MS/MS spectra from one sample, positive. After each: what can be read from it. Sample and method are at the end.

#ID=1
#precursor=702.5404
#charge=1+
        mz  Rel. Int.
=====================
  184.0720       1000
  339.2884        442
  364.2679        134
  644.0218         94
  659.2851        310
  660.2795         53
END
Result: Fragments: 339.2884 C21H39O3+, 184.0720 C5H15NO4P+. Composition C39H77NO7P+; not identified further. Class: Glycerophospholipids. Observed at 8.1 min.

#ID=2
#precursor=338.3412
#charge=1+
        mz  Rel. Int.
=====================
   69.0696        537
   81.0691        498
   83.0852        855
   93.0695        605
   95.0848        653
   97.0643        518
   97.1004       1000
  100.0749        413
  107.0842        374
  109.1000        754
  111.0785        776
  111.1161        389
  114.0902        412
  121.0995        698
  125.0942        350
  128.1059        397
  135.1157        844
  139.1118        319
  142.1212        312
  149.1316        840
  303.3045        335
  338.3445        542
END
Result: Fragment formulas: 97.1004 C7H13+, 83.0852 C6H11+. [M+H]+ of FA 22:1 amide, C22H43NO; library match, given at the level the spectrum supports. Double-bond position and branching are not determined. Compound class: fatty acid amide. Observed at 9.2 min.

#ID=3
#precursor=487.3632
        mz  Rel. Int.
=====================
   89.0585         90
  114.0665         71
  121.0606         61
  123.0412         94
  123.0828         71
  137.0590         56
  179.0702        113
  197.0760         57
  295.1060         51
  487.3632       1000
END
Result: No confident match or formula. Observed at 10.6 min.

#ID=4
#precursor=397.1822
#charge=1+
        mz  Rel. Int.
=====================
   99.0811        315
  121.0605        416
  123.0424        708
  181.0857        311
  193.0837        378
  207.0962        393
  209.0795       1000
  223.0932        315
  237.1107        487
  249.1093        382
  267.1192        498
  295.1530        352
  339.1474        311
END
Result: Fragments: 267.1192 C12H20NaO5+, 249.1093 C12H18NaO4+, 223.0932 C10H16NaO4+, 99.0811 C6H11O+. Ion C18H30NaO8+, likely [M+Na]+ of C18H30O8; structure open. Observed at 12.0 min.

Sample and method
MS platform: maXis
Run type: blank
Dataset: Urine Storage Study 5.16.22
Tags: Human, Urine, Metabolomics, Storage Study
